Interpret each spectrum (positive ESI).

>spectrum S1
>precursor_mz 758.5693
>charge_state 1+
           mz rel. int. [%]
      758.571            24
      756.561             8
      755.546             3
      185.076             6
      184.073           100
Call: Level 3: PC 34:2 | C42H80NO8P | [M+H]+. Retention 5.5 min.

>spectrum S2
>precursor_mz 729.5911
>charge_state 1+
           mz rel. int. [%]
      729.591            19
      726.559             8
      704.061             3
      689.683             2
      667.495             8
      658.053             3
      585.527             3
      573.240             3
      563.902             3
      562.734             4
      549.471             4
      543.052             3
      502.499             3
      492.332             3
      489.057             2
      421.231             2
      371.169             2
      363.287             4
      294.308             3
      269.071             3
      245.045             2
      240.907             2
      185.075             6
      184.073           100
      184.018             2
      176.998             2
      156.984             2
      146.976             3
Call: Fragments are those of a sphingomyelin. Mass fits SM 36:2;O2, C41H81N2O6P, as [M+H]+. Only the total of carbons and double bonds is known. Retention 5.1 min.

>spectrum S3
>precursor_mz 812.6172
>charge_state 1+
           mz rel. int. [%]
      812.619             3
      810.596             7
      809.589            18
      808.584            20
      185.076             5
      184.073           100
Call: [M+H]+ of PC 38:3, C46H86NO8P (rule-based lipid annotation). Sum composition; the individual chains are not resolved. Retention 5.9 min.

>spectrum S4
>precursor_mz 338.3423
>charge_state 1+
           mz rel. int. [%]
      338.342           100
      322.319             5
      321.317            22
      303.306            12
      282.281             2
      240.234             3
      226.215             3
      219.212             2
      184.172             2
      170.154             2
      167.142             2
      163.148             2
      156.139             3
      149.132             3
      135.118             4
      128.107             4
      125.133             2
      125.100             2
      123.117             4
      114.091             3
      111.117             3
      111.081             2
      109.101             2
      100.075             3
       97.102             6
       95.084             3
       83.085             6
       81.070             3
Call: Lipid FA 22:1 amide (C22H43NO, [M+H]+), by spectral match. Class: fatty acid amide. Retention 5.9 min.
Peak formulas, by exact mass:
  81.070 C6H9+
  83.085 C6H11+
  95.084 C7H11+
  97.102 C7H13+
  100.075 C5H10NO+
  109.101 C8H13+
  111.081 C7H11O+
  111.117 C8H15+
  114.091 C6H12NO+
  123.117 C9H15+
  125.133 C9H17+
  128.107 C7H14NO+
  135.118 C10H15+
  149.132 C11H17+
  156.139 C9H18NO+
  163.148 C12H19+
  170.154 C10H20NO+
  226.215 C14H28NO+
  240.234 C15H30NO+ (C7H14 lost)
  282.281 C18H36NO+ (C4H8 lost)
  303.306 C22H39+ (H2O + NH3 lost)
  321.317 C22H41O+ (NH3 lost)
  338.342 precursor

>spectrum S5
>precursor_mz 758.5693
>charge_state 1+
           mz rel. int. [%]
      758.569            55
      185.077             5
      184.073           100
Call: Likely formula C42H80NO8P ([M+H]+, ion C42H81NO8P+). Class: Glycerophospholipids. Retention 5.6 min.

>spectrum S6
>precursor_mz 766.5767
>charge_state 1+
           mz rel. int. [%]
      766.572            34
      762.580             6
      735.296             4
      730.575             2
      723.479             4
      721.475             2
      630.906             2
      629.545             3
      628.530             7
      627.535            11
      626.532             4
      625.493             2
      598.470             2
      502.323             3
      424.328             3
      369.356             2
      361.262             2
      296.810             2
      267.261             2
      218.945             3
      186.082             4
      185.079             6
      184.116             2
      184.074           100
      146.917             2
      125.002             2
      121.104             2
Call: [M+H]+ of PC O-36:5, C44H80NO7P (rule-based lipid annotation). Retention 5.7 min.
Peak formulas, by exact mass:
  627.535 C41H71O4+
  628.530 C40H70NO4+
  766.572 precursor

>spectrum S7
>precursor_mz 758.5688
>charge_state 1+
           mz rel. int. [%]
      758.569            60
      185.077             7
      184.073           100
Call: PC 34:2, C42H80NO8P, [M+H]+; phosphatidylcholine by its class-specific fragments. Retention 5.6 min.

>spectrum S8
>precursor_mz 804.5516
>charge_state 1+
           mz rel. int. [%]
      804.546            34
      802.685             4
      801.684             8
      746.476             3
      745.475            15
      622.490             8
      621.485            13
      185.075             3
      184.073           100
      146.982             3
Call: [M+H]+ of PC 38:7, C46H78NO8P. Retention 5.1 min.
Peak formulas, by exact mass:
  745.475 C43H70O8P+ (C3H9N lost)
  804.546 precursor

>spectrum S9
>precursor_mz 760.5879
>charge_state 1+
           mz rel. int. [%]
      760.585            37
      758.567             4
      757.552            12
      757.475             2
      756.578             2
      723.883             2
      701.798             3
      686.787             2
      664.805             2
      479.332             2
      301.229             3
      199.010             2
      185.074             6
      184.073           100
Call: Lipid: PC 34:1 (C42H82NO8P, [M+H]+). Retention 5.2 min.

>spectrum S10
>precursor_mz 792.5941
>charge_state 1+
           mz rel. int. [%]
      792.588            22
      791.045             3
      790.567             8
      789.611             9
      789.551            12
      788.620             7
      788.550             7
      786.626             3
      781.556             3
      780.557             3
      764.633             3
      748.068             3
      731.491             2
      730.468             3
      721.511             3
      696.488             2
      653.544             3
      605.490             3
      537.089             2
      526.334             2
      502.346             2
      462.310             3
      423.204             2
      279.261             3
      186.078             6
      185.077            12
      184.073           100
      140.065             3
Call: Level 3: PC O-38:6 | C46H82NO7P | [M+H]+. Retention 5.8 min.

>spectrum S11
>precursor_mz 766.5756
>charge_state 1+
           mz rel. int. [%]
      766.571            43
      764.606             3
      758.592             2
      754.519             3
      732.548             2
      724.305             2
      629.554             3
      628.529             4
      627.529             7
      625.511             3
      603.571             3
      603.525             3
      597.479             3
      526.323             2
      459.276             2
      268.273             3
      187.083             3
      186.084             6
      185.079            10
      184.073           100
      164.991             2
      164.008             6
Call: ether phosphatidylcholine; PC O-36:5; C44H80NO7P; [M+H]+. Retention 5.7 min.
Peak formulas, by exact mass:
  184.073 C5H15NO4P+
  766.571 precursor

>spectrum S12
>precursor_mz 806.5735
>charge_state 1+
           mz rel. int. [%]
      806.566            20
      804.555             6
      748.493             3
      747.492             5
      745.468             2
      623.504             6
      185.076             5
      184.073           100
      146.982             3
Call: Likely formula C46H80NO8P ([M+H]+, ion C46H81NO8P+). Class: Glycerophospholipids. Retention 5.9 min.
Peak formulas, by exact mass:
  747.492 C43H72O8P+ (C3H9N lost)
  806.566 precursor

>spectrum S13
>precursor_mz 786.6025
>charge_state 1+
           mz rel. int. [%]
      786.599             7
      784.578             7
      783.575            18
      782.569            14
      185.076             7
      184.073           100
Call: Level 3: PC 36:2 | C44H84NO8P | [M+H]+. Sum composition; the individual chains are not resolved. Retention 5.5 min.

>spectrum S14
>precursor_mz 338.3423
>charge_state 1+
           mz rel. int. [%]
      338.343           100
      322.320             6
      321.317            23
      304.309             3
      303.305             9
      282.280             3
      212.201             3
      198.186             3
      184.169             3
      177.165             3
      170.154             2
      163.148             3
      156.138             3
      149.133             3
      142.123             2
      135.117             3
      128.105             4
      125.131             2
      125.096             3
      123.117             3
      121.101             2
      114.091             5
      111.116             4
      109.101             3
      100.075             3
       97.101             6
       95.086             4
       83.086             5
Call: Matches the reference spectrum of FA 22:1 amide: C22H43NO, ion [M+H]+. Belongs to fatty acid amide. Retention 5.9 min.
Peak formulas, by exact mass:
  83.086 C6H11+
  95.086 C7H11+
  97.101 C7H13+
  100.075 C5H10NO+
  109.101 C8H13+
  111.116 C8H15+
  114.091 C6H12NO+
  121.101 C9H13+
  123.117 C9H15+
  125.096 C8H13O+
  125.131 C9H17+
  128.105 C7H14NO+
  135.117 C10H15+
  142.123 C8H16NO+
  149.133 C11H17+
  156.138 C9H18NO+
  163.148 C12H19+
  170.154 C10H20NO+
  184.169 C11H22NO+
  198.186 C12H24NO+
  212.201 C13H26NO+
  282.280 C18H36NO+ (C4H8 lost)
  303.305 C22H39+ (H2O + NH3 lost)
  321.317 C22H41O+ (NH3 lost)
  338.343 precursor

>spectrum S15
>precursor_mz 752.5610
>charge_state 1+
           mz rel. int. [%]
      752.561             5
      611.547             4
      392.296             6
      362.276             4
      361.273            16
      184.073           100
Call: Ion formula C43H79NO7P+; adduct and structure open. Class: Glycerophospholipids. Retention 5.7 min.
Peak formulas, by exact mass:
  361.273 C23H37O3+
  611.547 C38H76O3P+
  752.561 precursor

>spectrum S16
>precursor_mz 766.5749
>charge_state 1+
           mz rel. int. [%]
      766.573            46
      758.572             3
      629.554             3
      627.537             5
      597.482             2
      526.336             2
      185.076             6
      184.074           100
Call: [M+H]+ of PC O-36:5, C44H80NO7P (rule-based lipid annotation). Retention 5.9 min.
Peak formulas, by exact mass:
  627.537 C41H71O4+
  766.573 precursor

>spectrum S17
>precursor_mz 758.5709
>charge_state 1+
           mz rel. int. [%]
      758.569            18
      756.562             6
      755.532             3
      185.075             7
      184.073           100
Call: Level 3: PC 34:2 | C42H80NO8P | [M+H]+. Retention 5.5 min.

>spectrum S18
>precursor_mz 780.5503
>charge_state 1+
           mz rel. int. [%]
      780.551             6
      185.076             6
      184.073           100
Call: [M+H]+ of PC 36:5, C44H78NO8P (rule-based lipid annotation). Retention 5.6 min.

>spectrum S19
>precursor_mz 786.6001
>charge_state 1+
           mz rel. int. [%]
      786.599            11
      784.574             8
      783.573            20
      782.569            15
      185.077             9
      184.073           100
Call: PC 36:2, C44H84NO8P, [M+H]+; phosphatidylcholine by its class-specific fragments. Retention 5.6 min.

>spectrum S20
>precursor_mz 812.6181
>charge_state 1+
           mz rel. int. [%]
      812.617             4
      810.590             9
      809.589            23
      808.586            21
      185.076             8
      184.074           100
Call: Fragments are those of a phosphatidylcholine. Mass fits PC 38:3, C46H86NO8P, as [M+H]+. Retention 5.9 min.

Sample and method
Source: Homo sapiens
Acquired on: maXis
Study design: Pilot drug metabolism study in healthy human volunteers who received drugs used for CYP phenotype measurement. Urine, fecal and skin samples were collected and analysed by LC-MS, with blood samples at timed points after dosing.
Title: DrugMetabolism
